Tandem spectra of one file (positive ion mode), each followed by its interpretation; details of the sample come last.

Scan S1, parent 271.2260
> (81.0704, 71) (C6H9+)
> (83.0860, 63) (C6H11+)
> (85.0653, 19) (C5H9O+)
> (93.0703, 20) (C7H9+)
> (95.0859, 100) (C7H11+)
> (97.1015, 62) (C7H13+)
> (99.0808, 18) (C6H11O+)
> (107.0858, 24) (C8H11+)
> (109.1014, 69) (C8H13+)
> (111.1170, 32) (C8H15+)
> (119.0856, 25) (C9H11+)
> (121.1013, 35)
> (123.1169, 39) (C9H15+)
> (133.1011, 33) (C10H13+)
> (135.1167, 36) (C10H15+)
> (137.1323, 22) (C10H17+)
> (147.1167, 29) (C11H15+)
> (151.1480, 15) (C11H19+)
> (161.1323, 27)
> (217.1948, 71) (C16H25+ loss of 3 H2O)
> (235.2052, 39) (C16H27O+ loss of 2 H2O)
> (271.2268, 62) (C16H31O3+ precursor)
Interpretation: C16H31O3+; most likely C16H30O3 as [M+H]+. No structure assigned. RT 5.2 min.

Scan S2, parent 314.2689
> (76.0763, 9)
> (90.0554, 100) (C3H8NO2+)
> (91.0586, 4)
> (95.0859, 3) (C7H11+)
> (105.0338, 3)
> (109.1014, 2) (C8H13+)
> (132.1019, 49) (C6H14NO2+)
> (133.1054, 3)
> (149.0596, 18)
> (254.2111, 7) (C15H28NO2+ loss of C3H8O)
> (272.2215, 5) (C15H30NO3+ loss of C3H6)
Interpretation: [M+H]+ of C18H35NO3; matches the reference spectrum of CCCCCCCCCCCCCCC(=O)NC(C)C(=O)O. The spectrum does not place double bonds or branches. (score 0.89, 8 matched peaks). RT 5.6 min.

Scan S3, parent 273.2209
> (81.0703, 1) (C6H9+)
> (95.0859, 3) (C7H11+)
> (97.0651, 4) (C6H9O+)
> (107.0857, 1) (C8H11+)
> (109.1014, 2) (C8H13+)
> (111.0806, 3) (C7H11O+)
> (121.0648, 3) (C8H9O+)
> (121.1012, 2)
> (123.0805, 1)
> (135.0803, 4)
> (145.1009, 3) (C11H13+)
> (149.0980, 2)
> (159.1166, 1) (C12H15+)
> (163.1114, 2) (C11H15O+)
> (177.1635, 1) (C13H21+ loss of C6H8O)
> (201.1634, 11) (C15H21+ loss of C4H8O)
> (202.1668, 2)
> (217.1586, 1) (C15H21O+ loss of C4H8)
> (255.2105, 2) (C19H27+ loss of H2O)
> (258.1973, 5) (C18H26O+•)
> (259.2014, 1)
> (273.2208, 100) (C19H29O+ precursor)
Interpretation: C19H29O+; most likely C19H28O as [M+H]+. No structure assigned. RT 5.8 min.

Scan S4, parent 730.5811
> (81.0705, 11) (C6H9+)
> (83.0860, 10) (C6H11+)
> (85.0764, 9)
> (85.1016, 17) (C6H13+)
> (87.0445, 10) (C4H7O2+)
> (89.0601, 100)
> (93.0703, 7) (C7H9+)
> (95.0505, 8)
> (95.0859, 12) (C7H11+)
> (97.1017, 12) (C7H13+)
> (107.0857, 8) (C8H11+)
> (109.0649, 8) (C7H9O+)
> (109.1013, 10) (C8H13+)
> (117.0911, 8) (C6H13O2+)
> (121.1014, 7)
> (123.0804, 7)
> (125.0961, 12)
> (133.0859, 57)
> (149.0961, 8)
> (167.1066, 6) (C10H15O2+)
> (177.1120, 21)
> (227.1308, 11) (C15H17NO+•)
Interpretation: Formula only (level 4): ion C41H80NO9+; adduct uncertain. RT 5.8 min.

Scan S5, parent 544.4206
> (81.0704, 65) (C6H9+)
> (83.0869, 31)
> (95.0496, 52) (C6H7O+)
> (95.0859, 55) (C7H11+)
> (97.1015, 42) (C7H13+)
> (99.0444, 37) (C5H7O2+)
> (107.0859, 36) (C8H11+)
> (109.0663, 45)
> (109.1014, 38) (C8H13+)
> (111.0806, 29) (C7H11O+)
> (121.1014, 29)
> (123.0807, 26)
> (125.0962, 65)
> (153.0909, 31) (C9H13O2+)
> (167.1089, 27)
> (189.1148, 43) (C12H15NO+•)
> (207.1015, 44) (C12H15O3+)
> (209.1169, 33) (C12H17O3+)
> (227.1272, 100) (C12H19O4+)
> (245.1422, 59) (C15H19NO2+•)
> (339.2883, 65) (C21H39O3+)
> (509.3826, 57) (C30H53O6+ loss of H2O + NH3)
Interpretation: Ion formula C30H58NO7+; adduct and structure open. RT 5.9 min.

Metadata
Source given for the study: drinking fountain
Instrument: Q Exactive
Preparation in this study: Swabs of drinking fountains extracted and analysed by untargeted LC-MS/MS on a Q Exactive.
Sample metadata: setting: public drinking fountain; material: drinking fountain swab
Project: Wide MS Course Human Habitat Group 5
